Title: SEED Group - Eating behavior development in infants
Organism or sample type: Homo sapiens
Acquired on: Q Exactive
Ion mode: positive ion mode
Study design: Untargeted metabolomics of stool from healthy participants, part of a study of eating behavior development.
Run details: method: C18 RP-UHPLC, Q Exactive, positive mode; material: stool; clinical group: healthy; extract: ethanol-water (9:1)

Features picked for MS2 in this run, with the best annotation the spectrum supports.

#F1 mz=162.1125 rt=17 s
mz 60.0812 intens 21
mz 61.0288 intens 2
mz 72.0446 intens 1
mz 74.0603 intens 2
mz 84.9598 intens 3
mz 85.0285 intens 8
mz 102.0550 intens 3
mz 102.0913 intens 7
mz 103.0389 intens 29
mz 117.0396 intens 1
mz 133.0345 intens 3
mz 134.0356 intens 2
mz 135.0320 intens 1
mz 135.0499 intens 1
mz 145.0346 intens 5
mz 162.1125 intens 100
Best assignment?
Level 3: related to the [M+H]+ ion of 5-Aminovaleric acid betaine, C[N+](C)(C)CCCCC(=O)[O-], with +O -CH2 (+1.9793 Da). That gives C7H15NO3 ([M+H]+). Treat the relationship as a lead only.
Annotated peaks: 162.1125: C7H16NO3+ precursor | 103.0389: C4H7O3+ | 85.0285: C4H5O2+ | 74.0603: C3H8NO+ | 61.0288: C2H5O2+ | 60.0812: C3H10N+

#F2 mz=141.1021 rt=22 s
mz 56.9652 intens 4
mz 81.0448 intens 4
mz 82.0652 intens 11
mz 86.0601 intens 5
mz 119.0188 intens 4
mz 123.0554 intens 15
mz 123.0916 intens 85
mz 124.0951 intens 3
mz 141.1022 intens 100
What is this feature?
C7H13N2O+; most likely C7H12N2O as [M+H]+. No structure assigned.
Annotated peaks: 141.1022: C7H13N2O+ precursor | 123.0916: C7H11N2+ | 86.0601: C4H8NO+ | 82.0652: C5H8N+ | 81.0448: C4H5N2+

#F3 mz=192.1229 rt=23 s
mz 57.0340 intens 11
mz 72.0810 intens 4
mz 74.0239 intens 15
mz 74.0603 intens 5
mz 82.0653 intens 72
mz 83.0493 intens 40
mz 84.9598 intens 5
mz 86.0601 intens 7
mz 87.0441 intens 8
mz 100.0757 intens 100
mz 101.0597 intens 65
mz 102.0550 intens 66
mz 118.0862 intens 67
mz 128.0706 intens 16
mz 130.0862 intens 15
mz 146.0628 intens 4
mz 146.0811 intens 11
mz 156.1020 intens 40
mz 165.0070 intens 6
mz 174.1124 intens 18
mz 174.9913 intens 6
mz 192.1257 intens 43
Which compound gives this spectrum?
The ion is C8H18NO4+.
Annotated peaks: 174.1124: C8H16NO3+ | 156.1020: C8H14NO2+ | 146.0811: C6H12NO3+ | 130.0862: C6H12NO2+ | 128.0706: C6H10NO2+ | 118.0862: C5H12NO2+ | 102.0550: C4H8NO2+ | 101.0597: C5H9O2+ | 100.0757: C5H10NO+ | 87.0441: C4H7O2+ | 86.0601: C4H8NO+ | 83.0493: C5H7O+ | 82.0653: C5H8N+ | 74.0603: C3H8NO+ | 74.0239: C2H4NO2+ | 72.0810: C4H10N+ | 57.0340: C3H5O+

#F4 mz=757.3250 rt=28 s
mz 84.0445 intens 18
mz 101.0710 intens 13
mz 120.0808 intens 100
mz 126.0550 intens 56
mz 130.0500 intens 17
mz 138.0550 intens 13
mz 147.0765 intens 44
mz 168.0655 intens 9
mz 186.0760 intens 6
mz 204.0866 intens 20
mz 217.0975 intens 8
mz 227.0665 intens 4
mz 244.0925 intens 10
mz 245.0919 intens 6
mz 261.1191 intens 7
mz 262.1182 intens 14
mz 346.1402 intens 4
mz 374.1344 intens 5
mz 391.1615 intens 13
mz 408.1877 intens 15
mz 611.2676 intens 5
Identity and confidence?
C32H49N6O15+; most likely C32H48N6O15 as [M+H]+. No structure assigned. Class: Polypeptides.
Annotated peaks: 611.2676: C26H39N6O11+ | 374.1344: C18H20N3O6+ | 346.1402: C17H20N3O5+ | 262.1182: C13H16N3O3+ | 261.1191: C9H17N4O5+ | 245.0919: C13H13N2O3+ | 244.0925: C9H14N3O5+ | 227.0665: C9H11N2O5+ | 217.0975: C12H13N2O2+ | 204.0866: C8H14NO5+ | 186.0760: C8H12NO4+ | 168.0655: C8H10NO3+ | 147.0765: C5H11N2O3+ | 138.0550: C7H8NO2+ | 130.0500: C5H8NO3+ | 126.0550: C6H8NO2+ | 120.0808: C8H10N+ | 101.0710: C4H9N2O+ | 84.0445: C4H6NO+

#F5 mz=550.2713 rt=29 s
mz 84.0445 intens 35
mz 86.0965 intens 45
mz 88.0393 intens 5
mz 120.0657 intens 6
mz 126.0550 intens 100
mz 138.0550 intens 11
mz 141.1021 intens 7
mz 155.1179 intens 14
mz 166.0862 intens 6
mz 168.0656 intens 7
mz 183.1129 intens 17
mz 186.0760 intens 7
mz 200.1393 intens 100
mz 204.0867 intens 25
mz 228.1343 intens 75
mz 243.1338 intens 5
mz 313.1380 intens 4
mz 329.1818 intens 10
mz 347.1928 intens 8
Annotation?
C22H40N5O11+; most likely C22H39N5O11 as [M+H]+. No structure assigned.
Annotated peaks: 347.1928: C14H27N4O6+ | 243.1338: C11H19N2O4+ | 228.1343: C10H18N3O3+ | 204.0867: C8H14NO5+ | 200.1393: C9H18N3O2+ | 186.0760: C8H12NO4+ | 183.1129: C9H15N2O2+ | 168.0656: C8H10NO3+ | 166.0862: C9H12NO2+ | 155.1179: C8H15N2O+ | 141.1021: C7H13N2O+ | 138.0550: C7H8NO2+ | 126.0550: C6H8NO2+ | 120.0657: C4H10NO3+ | 88.0393: C3H6NO2+ | 86.0965: C5H12N+ | 84.0445: C4H6NO+
Candidates for C22H39N5O11 [M+H]+, with the chance of each: 0.07 CC(=O)NC1C(OC(C)C(NC(=O)C(CC(C)C)NC(=O)C(N)CC(N)=O)C(=O)O)OC(CO)C(O)C1O (in silico) | 0.07 CC(=O)NC1C(NC(=O)CC(N)C(=O)NC(CC(C)C)C(=O)NC(C(=O)O)C(C)O)OC(CO)C(O)C1O (in silico) | 0.03 CCC(C)C(NC(=O)C(N)CC(N)=O)C(=O)NC(C(=O)O)C(C)OC1OC(CO)C(O)C(O)C1NC(C)=O (in silico) | 0.83 other

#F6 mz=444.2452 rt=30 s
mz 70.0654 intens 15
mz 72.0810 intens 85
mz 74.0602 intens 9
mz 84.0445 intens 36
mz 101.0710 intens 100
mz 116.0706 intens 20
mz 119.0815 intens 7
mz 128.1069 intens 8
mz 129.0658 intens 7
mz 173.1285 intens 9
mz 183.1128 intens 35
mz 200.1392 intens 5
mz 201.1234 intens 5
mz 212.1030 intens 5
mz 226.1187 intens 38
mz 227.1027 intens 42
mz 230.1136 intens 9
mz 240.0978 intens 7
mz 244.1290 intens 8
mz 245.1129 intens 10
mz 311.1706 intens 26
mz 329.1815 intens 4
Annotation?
C19H34N5O7+; most likely C19H33N5O7 as [M+H]+. No structure assigned. Class: Carboxylic acids and derivatives.
Annotated peaks: 329.1815: C14H25N4O5+ | 311.1706: C14H23N4O4+ | 245.1129: C10H17N2O5+ | 244.1290: C10H18N3O4+ | 240.0978: C10H14N3O4+ | 230.1136: C9H16N3O4+ | 227.1027: C10H15N2O4+ | 226.1187: C10H16N3O3+ | 212.1030: C9H14N3O3+ | 201.1234: C9H17N2O3+ | 200.1392: C9H18N3O2+ | 183.1128: C9H15N2O2+ | 173.1285: C8H17N2O2+ | 129.0658: C5H9N2O2+ | 128.1069: C7H14NO+ | 119.0815: C4H11N2O2+ | 116.0706: C5H10NO2+ | 101.0710: C4H9N2O+ | 84.0445: C4H6NO+ | 74.0602: C3H8NO+ | 72.0810: C4H10N+ | 70.0654: C4H8N+
Candidates for C19H33N5O7 [M+H]+, with the chance of each: 0.12 CC(C)C(N)C(=O)NC(C(=O)NC(CCC(N)=O)C(=O)N1CCCC1C(=O)O)C(C)O (in silico) | 0.88 other

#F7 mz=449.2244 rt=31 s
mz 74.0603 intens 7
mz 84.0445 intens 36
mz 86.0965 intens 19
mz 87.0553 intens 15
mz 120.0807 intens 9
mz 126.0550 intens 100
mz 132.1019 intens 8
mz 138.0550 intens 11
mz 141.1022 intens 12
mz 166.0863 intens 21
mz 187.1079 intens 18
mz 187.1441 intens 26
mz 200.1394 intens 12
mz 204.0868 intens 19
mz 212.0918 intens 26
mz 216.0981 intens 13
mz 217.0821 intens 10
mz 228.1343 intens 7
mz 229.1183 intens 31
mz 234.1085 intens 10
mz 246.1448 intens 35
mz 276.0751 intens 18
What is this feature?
C18H33N4O9+; most likely C18H32N4O9 as [M+H]+. No structure assigned.
Annotated peaks: 246.1448: C10H20N3O4+ | 234.1085: C8H16N3O5+ | 229.1183: C10H17N2O4+ | 228.1343: C10H18N3O3+ | 217.0821: C8H13N2O5+ | 216.0981: C8H14N3O4+ | 212.0918: C10H14NO4+ | 204.0868: C8H14NO5+ | 200.1394: C9H18N3O2+ | 187.1441: C9H19N2O2+ | 187.1079: C8H15N2O3+ | 166.0863: C9H12NO2+ | 141.1022: C7H13N2O+ | 138.0550: C7H8NO2+ | 132.1019: C6H14NO2+ | 126.0550: C6H8NO2+ | 120.0807: C8H10N+ | 87.0553: C3H7N2O+ | 86.0965: C5H12N+ | 84.0445: C4H6NO+ | 74.0603: C3H8NO+
Candidates for C18H32N4O9 [M+H]+, with the chance of each: 0.10 CC(=O)NC1C(NC(=O)CC(N)C(=O)NC(CC(C)C)C(=O)O)OC(CO)C(O)C1O (in silico) | 0.03 CCC(C)C(NC(=O)C(N)CC(=O)NC1OC(CO)C(O)C(O)C1NC(C)=O)C(=O)O (in silico) | 0.87 other

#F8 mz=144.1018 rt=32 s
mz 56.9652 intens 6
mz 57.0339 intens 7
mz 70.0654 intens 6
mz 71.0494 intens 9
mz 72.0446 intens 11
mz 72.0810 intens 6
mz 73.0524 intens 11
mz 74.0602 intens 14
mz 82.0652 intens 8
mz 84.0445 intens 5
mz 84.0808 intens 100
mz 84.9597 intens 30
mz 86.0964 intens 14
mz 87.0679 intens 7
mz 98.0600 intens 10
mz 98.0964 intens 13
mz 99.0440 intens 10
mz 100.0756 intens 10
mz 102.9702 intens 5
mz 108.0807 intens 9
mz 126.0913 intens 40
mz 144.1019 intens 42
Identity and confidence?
The ion is C7H14NO2+.
Annotated peaks: 144.1019: C7H14NO2+ precursor | 126.0913: C7H12NO+ | 108.0807: C7H10N+ | 100.0756: C5H10NO+ | 99.0440: C5H7O2+ | 98.0964: C6H12N+ | 98.0600: C5H8NO+ | 86.0964: C5H12N+ | 84.0808: C5H10N+ | 84.0445: C4H6NO+ | 82.0652: C5H8N+ | 74.0602: C3H8NO+ | 72.0810: C4H10N+ | 72.0446: C3H6NO+ | 71.0494: C4H7O+ | 70.0654: C4H8N+ | 57.0339: C3H5O+

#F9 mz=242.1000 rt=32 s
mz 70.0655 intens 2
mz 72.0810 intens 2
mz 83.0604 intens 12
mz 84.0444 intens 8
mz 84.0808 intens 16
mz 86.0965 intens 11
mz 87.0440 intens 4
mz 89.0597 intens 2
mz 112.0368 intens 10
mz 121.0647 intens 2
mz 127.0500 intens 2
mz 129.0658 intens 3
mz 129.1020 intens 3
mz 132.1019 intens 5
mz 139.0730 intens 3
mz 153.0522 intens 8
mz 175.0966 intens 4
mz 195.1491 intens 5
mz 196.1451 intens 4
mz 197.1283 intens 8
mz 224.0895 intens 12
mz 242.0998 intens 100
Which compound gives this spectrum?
C9H17NNaO5+; most likely C9H17NO5 as [M+Na]+. No structure assigned.
Annotated peaks: 242.0998: C9H17NNaO5+ precursor | 224.0895: C9H15NNaO4+ | 175.0966: C8H15O4+ | 153.0522: C6H10NaO3+ | 139.0730: C6H12NaO2+ | 132.1019: C6H14NO2+ | 121.0647: C8H9O+ | 112.0368: C3H7NNaO2+ | 89.0597: C4H9O2+ | 87.0440: C4H7O2+ | 86.0965: C5H12N+ | 84.0808: C5H10N+ | 84.0444: C4H6NO+ | 72.0810: C4H10N+ | 70.0655: C4H8N+
Candidates for C9H17NO5 [M+Na]+, with the chance of each: 0.17 pantothenic acid, CC(C)(CO)C(O)C(=O)NCCC(=O)O | 0.83 other

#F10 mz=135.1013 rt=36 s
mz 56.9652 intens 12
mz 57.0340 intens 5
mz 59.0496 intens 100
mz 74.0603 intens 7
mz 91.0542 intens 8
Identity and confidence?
C6H15O3+; most likely C6H14O3 as [M+H]+. No structure assigned. Class: Organooxygen compounds.
Annotated peaks: 59.0496: C3H7O+ | 57.0340: C3H5O+

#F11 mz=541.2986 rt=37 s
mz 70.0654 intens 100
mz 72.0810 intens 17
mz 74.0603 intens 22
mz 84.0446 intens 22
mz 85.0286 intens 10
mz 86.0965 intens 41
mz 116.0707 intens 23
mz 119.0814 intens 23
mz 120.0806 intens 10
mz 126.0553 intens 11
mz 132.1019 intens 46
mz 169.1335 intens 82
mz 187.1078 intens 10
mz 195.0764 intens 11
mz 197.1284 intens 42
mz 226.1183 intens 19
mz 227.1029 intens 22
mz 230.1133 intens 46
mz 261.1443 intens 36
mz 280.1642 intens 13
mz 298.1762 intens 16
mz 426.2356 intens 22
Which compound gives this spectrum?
C24H41N6O8+; most likely C24H40N6O8 as [M+H]+. No structure assigned. Class: Polypeptides.
Annotated peaks: 426.2356: C19H32N5O6+ | 298.1762: C14H24N3O4+ | 280.1642: C12H20N6O2+• | 261.1443: C11H21N2O5+ | 230.1133: C9H16N3O4+ | 227.1029: C10H15N2O4+ | 226.1183: C10H16N3O3+ | 197.1284: C10H17N2O2+ | 195.0764: C9H11N2O3+ | 187.1078: C8H15N2O3+ | 169.1335: C9H17N2O+ | 132.1019: C6H14NO2+ | 126.0553: C6H8NO2+ | 120.0806: C8H10N+ | 119.0814: C4H11N2O2+ | 116.0707: C5H10NO2+ | 86.0965: C5H12N+ | 85.0286: C4H5O2+ | 84.0446: C4H6NO+ | 74.0603: C3H8NO+ | 72.0810: C4H10N+ | 70.0654: C4H8N+
Candidates for C24H40N6O8 [M+H]+, with the chance of each: 0.15 CC(C)C(NC(=O)C1CCCN1)C(=O)NC(C(=O)NC(CCC(N)=O)C(=O)N1CCCC1C(=O)O)C(C)O (in silico) | 0.85 other

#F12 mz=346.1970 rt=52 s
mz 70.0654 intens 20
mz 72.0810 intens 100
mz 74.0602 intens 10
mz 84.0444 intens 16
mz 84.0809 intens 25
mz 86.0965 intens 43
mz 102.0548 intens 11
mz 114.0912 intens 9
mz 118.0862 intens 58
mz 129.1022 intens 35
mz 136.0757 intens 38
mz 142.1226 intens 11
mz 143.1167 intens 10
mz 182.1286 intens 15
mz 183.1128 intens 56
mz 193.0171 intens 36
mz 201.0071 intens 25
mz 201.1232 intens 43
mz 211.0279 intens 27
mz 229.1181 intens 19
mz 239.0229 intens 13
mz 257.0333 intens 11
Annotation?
C15H28N3O6+; most likely C15H27N3O6 as [M+H]+. No structure assigned. Class: Polypeptides.
Annotated peaks: 229.1181: C10H17N2O4+ | 201.1232: C9H17N2O3+ | 183.1128: C9H15N2O2+ | 182.1286: C9H16N3O+ | 142.1226: C8H16NO+ | 136.0757: C8H10NO+ | 129.1022: C6H13N2O+ | 118.0862: C5H12NO2+ | 114.0912: C6H12NO+ | 102.0548: C4H8NO2+ | 86.0965: C5H12N+ | 84.0809: C5H10N+ | 84.0444: C4H6NO+ | 74.0602: C3H8NO+ | 72.0810: C4H10N+ | 70.0654: C4H8N+
Candidates for C15H27N3O6 [M+H]+, with the chance of each: 0.48 Glu-Val-Val, CC(C)C(NC(=O)C(NC(=O)C(N)CCC(=O)O)C(C)C)C(=O)O | 0.05 Leu-Asp-Val, CC(C)CC(N)C(=O)NC(CC(=O)O)C(=O)NC(C(=O)O)C(C)C | 0.05 Asp-Leu-Val, CC(C)CC(NC(=O)C(N)CC(=O)O)C(=O)NC(C(=O)O)C(C)C | 0.42 other

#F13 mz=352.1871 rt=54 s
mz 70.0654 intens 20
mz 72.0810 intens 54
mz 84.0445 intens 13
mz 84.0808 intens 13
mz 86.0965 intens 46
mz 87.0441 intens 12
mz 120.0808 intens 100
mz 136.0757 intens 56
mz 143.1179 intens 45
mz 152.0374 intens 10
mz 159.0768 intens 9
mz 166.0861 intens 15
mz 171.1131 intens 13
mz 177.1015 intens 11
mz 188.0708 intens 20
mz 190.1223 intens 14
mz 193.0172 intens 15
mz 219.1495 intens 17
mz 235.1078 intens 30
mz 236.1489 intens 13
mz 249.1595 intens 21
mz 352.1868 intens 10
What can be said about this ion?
C17H26N3O5+; most likely C17H25N3O5 as [M+H]+. No structure assigned.
Annotated peaks: 352.1868: C17H26N3O5+ precursor | 249.1595: C14H21N2O2+ | 236.1489: C10H22NO5+ | 235.1078: C12H15N2O3+ | 219.1495: C13H19N2O+ | 190.1223: C12H16NO+ | 188.0708: C11H10NO2+ | 177.1015: C10H13N2O+ | 171.1131: C8H15N2O2+ | 166.0861: C9H12NO2+ | 159.0768: C6H11N2O3+ | 143.1179: C7H15N2O+ | 136.0757: C8H10NO+ | 120.0808: C8H10N+ | 87.0441: C4H7O2+ | 86.0965: C5H12N+ | 84.0808: C5H10N+ | 84.0445: C4H6NO+ | 72.0810: C4H10N+ | 70.0654: C4H8N+
Candidates for C17H25N3O5 [M+H]+, with the chance of each: 0.16 Val-Ala-Tyr, CC(NC(=O)C(N)C(C)C)C(=O)NC(Cc1ccc(O)cc1)C(=O)O | 0.84 other

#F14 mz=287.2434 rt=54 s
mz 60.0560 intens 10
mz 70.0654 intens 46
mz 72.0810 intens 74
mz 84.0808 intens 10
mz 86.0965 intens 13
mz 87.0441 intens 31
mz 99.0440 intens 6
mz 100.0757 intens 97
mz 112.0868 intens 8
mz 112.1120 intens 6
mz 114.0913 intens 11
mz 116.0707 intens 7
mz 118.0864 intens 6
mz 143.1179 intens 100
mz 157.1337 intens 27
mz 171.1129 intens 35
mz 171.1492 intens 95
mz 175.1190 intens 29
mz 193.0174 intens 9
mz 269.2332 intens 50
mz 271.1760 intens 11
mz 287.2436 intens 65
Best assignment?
C14H31N4O2+; most likely C14H30N4O2 as [M+H]+. No structure assigned.
Annotated peaks: 287.2436: C14H31N4O2+ precursor | 269.2332: C14H29N4O+ | 175.1190: C6H15N4O2+ | 171.1492: C9H19N2O+ | 171.1129: C8H15N2O2+ | 157.1337: C8H17N2O+ | 143.1179: C7H15N2O+ | 118.0864: C5H12NO2+ | 116.0707: C5H10NO2+ | 114.0913: C6H12NO+ | 112.1120: C7H14N+ | 112.0868: C5H10N3+ | 100.0757: C5H10NO+ | 99.0440: C5H7O2+ | 87.0441: C4H7O2+ | 86.0965: C5H12N+ | 84.0808: C5H10N+ | 72.0810: C4H10N+ | 70.0654: C4H8N+
Candidates for C14H30N4O2 [M+H]+, with the chance of each: 0.41 N1,N12-Diacetylspermine, CC(=O)NCCCNCCCCNCCCNC(C)=O | 0.04 CC(=O)N(CCCN)CCCCN(CCCN)C(C)=O | 0.55 other

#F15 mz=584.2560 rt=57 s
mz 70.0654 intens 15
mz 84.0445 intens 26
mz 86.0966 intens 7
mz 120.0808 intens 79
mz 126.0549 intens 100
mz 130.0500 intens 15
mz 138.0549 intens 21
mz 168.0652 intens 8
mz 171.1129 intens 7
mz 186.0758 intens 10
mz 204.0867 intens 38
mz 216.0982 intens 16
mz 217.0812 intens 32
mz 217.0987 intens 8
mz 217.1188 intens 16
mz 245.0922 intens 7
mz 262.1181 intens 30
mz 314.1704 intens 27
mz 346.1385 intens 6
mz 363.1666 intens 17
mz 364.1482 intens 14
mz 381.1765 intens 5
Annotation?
C25H38N5O11+; most likely C25H37N5O11 as [M+H]+. No structure assigned.
Annotated peaks: 381.1765: C17H25N4O6+ | 364.1482: C14H24N2O9+• | 346.1385: C17H20N3O5+ | 314.1704: C14H24N3O5+ | 262.1181: C13H16N3O3+ | 245.0922: C13H13N2O3+ | 217.1188: C9H17N2O4+ | 217.0812: C8H13N2O5+ | 216.0982: C8H14N3O4+ | 204.0867: C8H14NO5+ | 186.0758: C8H12NO4+ | 171.1129: C8H15N2O2+ | 168.0652: C8H10NO3+ | 138.0549: C7H8NO2+ | 130.0500: C5H8NO3+ | 126.0549: C6H8NO2+ | 120.0808: C8H10N+ | 86.0966: C5H12N+ | 84.0445: C4H6NO+ | 70.0654: C4H8N+
Candidates for C25H37N5O11 [M+H]+, with the chance of each: 0.06 CC(=O)NC1C(NC(=O)CC(NC(=O)C(N)Cc2ccccc2)C(=O)NC(C(=O)O)C(C)O)OC(CO)C(O)C1O (in silico) | 0.04 CC(=O)NC1C(OC(C)C(NC(=O)C(CC(N)=O)NC(=O)C(N)Cc2ccccc2)C(=O)O)OC(CO)C(O)C1O (in silico) | 0.90 other

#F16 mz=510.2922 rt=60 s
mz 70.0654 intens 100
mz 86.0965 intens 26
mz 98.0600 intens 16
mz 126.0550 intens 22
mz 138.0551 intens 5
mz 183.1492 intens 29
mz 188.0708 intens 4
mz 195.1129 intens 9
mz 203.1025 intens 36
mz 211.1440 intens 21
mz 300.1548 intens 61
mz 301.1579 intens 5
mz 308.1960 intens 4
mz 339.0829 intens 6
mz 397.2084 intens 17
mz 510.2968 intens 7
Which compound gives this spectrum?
C24H40N5O7+; most likely C24H39N5O7 as [M+H]+. No structure assigned. Class: Polypeptides.
Annotated peaks: 510.2968: C24H40N5O7+ precursor | 397.2084: C18H29N4O6+ | 308.1960: C16H26N3O3+ | 300.1548: C13H22N3O5+ | 211.1440: C11H19N2O2+ | 203.1025: C8H15N2O4+ | 195.1129: C10H15N2O2+ | 188.0708: C11H10NO2+ | 183.1492: C10H19N2O+ | 138.0551: C7H8NO2+ | 126.0550: C6H8NO2+ | 98.0600: C5H8NO+ | 86.0965: C5H12N+ | 70.0654: C4H8N+

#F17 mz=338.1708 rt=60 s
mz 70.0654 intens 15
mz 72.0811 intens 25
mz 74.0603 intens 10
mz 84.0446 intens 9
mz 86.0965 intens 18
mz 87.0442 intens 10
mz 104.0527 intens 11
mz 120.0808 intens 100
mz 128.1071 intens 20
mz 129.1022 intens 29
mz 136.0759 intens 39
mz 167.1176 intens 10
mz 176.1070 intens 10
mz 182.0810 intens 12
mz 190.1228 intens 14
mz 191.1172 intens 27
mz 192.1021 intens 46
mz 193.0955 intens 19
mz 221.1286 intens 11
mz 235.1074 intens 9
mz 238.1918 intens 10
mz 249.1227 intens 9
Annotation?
C16H24N3O5+; most likely C16H23N3O5 as [M+H]+. No structure assigned.
Annotated peaks: 249.1227: C13H17N2O3+ | 238.1918: C13H24N3O+ | 235.1074: C12H15N2O3+ | 221.1286: C12H17N2O2+ | 192.1021: C11H14NO2+ | 191.1172: C11H15N2O+ | 190.1228: C12H16NO+ | 182.0810: C9H12NO3+ | 176.1070: C11H14NO+ | 167.1176: C9H15N2O+ | 136.0759: C8H10NO+ | 129.1022: C6H13N2O+ | 128.1071: C7H14NO+ | 120.0808: C8H10N+ | 87.0442: C4H7O2+ | 86.0965: C5H12N+ | 84.0446: C4H6NO+ | 74.0603: C3H8NO+ | 72.0811: C4H10N+ | 70.0654: C4H8N+

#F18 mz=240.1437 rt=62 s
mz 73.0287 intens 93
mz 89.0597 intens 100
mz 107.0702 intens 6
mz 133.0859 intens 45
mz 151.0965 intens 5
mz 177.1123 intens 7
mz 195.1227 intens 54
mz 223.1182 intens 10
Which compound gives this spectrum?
The ion is C9H22NO6+. Class: Carboxylic acids and derivatives.
Annotated peaks: 223.1182: C9H19O6+ | 195.1227: C8H19O5+ | 177.1123: C8H17O4+ | 151.0965: C6H15O4+ | 107.0702: C4H11O3+ | 89.0597: C4H9O2+ | 73.0287: C3H5O2+

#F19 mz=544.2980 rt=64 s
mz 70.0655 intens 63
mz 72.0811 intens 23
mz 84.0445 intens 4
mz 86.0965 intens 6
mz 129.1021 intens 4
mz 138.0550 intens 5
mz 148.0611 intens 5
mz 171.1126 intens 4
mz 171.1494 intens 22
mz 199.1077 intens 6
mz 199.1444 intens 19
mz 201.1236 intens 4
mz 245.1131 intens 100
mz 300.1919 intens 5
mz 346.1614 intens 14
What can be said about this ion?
C24H42N5O9+; most likely C24H41N5O9 as [M+H]+. No structure assigned. Class: Polypeptides.
Annotated peaks: 346.1614: C14H24N3O7+ | 300.1919: C14H26N3O4+ | 245.1131: C10H17N2O5+ | 201.1236: C9H17N2O3+ | 199.1444: C10H19N2O2+ | 199.1077: C9H15N2O3+ | 171.1494: C9H19N2O+ | 171.1126: C8H15N2O2+ | 138.0550: C7H8NO2+ | 129.1021: C6H13N2O+ | 86.0965: C5H12N+ | 84.0445: C4H6NO+ | 72.0811: C4H10N+ | 70.0655: C4H8N+
Candidates for C24H41N5O9 [M+H]+, with the chance of each: 0.16 CC(C)C(N)C(=O)NC(C(=O)NC(C(=O)N1CCCC1C(=O)NC(CCC(=O)O)C(=O)O)C(C)O)C(C)C (in silico) | 0.84 other

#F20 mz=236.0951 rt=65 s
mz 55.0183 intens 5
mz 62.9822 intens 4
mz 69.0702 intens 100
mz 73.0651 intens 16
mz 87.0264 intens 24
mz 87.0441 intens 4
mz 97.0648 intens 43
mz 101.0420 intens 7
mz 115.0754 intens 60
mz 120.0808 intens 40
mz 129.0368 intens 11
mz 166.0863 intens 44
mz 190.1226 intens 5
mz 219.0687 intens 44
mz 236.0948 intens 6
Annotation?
C9H18NO4S+; most likely C9H17NO4S as [M+H]+. No structure assigned. Class: Carboxylic acids and derivatives.
Annotated peaks: 236.0948: C9H18NO4S+ precursor | 219.0687: C9H15O4S+ | 166.0863: C9H12NO2+ | 129.0368: C6H9OS+ | 120.0808: C8H10N+ | 115.0754: C6H11O2+ | 101.0420: C5H9S+ | 97.0648: C6H9O+ | 87.0441: C4H7O2+ | 87.0264: C4H7S+ | 73.0651: C4H9O+ | 69.0702: C5H9+ | 55.0183: C3H3O+
Candidates for C9H17NO4S [M+H]+, with the chance of each: 0.41 6-(2-amino-2-carboxyethyl)sulfanylhexanoic acid, NC(CSCCCCCC(=O)O)C(=O)O | 0.03 CCCC(CC(=O)O)SCC(N)C(=O)O (in silico) | 0.56 other

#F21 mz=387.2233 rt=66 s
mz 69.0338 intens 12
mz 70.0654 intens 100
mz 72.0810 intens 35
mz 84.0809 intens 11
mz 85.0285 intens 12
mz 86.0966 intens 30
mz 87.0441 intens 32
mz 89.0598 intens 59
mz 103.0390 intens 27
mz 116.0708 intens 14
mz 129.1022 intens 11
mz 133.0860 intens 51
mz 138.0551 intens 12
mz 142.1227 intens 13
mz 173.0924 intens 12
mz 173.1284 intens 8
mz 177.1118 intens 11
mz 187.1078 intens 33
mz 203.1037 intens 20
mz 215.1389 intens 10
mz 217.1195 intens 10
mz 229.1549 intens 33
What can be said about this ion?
C17H31N4O6+; most likely C17H30N4O6 as [M+H]+. No structure assigned.
Annotated peaks: 229.1549: C11H21N2O3+ | 215.1389: C10H19N2O3+ | 187.1078: C8H15N2O3+ | 177.1118: C8H17O4+ | 173.1284: C8H17N2O2+ | 173.0924: C7H13N2O3+ | 142.1227: C8H16NO+ | 138.0551: C7H8NO2+ | 129.1022: C6H13N2O+ | 116.0708: C5H10NO2+ | 103.0390: C4H7O3+ | 89.0598: C4H9O2+ | 87.0441: C4H7O2+ | 86.0966: C5H12N+ | 85.0285: C4H5O2+ | 84.0809: C5H10N+ | 72.0810: C4H10N+ | 70.0654: C4H8N+ | 69.0338: C4H5O+

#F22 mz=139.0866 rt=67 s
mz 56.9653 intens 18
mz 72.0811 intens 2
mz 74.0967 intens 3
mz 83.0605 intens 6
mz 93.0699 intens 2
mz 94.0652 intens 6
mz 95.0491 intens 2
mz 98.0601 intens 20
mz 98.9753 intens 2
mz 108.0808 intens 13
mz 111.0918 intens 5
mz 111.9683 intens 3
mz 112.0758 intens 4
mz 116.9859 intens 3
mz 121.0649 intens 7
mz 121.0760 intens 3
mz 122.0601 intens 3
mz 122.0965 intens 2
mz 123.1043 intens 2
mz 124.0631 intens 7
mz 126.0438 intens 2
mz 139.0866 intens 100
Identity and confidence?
The ion is C7H11N2O+.
Annotated peaks: 139.0866: C7H11N2O+ precursor | 124.0631: C6H8N2O+• | 122.0601: C7H8NO+ | 121.0760: C7H9N2+ | 112.0758: C6H10NO+ | 111.0918: C6H11N2+ | 98.0601: C5H8NO+ | 95.0491: C6H7O+ | 94.0652: C6H8N+ | 83.0605: C4H7N2+ | 72.0811: C4H10N+

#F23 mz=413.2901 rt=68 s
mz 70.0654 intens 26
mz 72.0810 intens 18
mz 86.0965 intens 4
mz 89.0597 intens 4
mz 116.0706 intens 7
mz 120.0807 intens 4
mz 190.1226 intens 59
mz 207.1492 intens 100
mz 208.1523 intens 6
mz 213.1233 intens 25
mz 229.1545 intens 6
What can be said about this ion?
The ion is C24H37N4O2+. Class: Benzene and substituted derivatives.
Annotated peaks: 207.1492: C12H19N2O+ | 190.1226: C12H16NO+ | 120.0807: C8H10N+ | 116.0706: C5H10NO2+ | 86.0965: C5H12N+ | 72.0810: C4H10N+ | 70.0654: C4H8N+

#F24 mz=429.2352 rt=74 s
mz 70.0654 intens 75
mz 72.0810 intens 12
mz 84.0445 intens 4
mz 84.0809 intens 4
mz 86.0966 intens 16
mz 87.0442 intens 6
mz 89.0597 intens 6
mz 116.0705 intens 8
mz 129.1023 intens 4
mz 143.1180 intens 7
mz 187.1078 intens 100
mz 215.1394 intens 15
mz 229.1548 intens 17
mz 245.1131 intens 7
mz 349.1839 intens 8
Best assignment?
C19H33N4O7+; most likely C19H32N4O7 as [M+H]+. No structure assigned.
Annotated peaks: 245.1131: C10H17N2O5+ | 229.1548: C11H21N2O3+ | 215.1394: C10H19N2O3+ | 187.1078: C8H15N2O3+ | 143.1180: C7H15N2O+ | 129.1023: C6H13N2O+ | 116.0705: C5H10NO2+ | 89.0597: C4H9O2+ | 87.0442: C4H7O2+ | 86.0966: C5H12N+ | 84.0809: C5H10N+ | 84.0445: C4H6NO+ | 72.0810: C4H10N+ | 70.0654: C4H8N+

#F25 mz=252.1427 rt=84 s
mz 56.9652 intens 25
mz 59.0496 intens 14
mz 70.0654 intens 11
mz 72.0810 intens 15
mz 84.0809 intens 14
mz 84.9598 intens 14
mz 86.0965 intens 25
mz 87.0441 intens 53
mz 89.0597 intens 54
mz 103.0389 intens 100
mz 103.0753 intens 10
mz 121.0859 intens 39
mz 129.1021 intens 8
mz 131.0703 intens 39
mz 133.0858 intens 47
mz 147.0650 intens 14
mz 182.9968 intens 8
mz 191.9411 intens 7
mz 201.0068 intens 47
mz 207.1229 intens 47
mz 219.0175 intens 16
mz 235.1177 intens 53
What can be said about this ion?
The ion is C10H22NO6+.
Annotated peaks: 235.1177: C10H19O6+ | 207.1229: C9H19O5+ | 147.0650: C6H11O4+ | 131.0703: C6H11O3+ | 121.0859: C5H13O3+ | 103.0753: C5H11O2+ | 103.0389: C4H7O3+ | 89.0597: C4H9O2+ | 87.0441: C4H7O2+ | 59.0496: C3H7O+
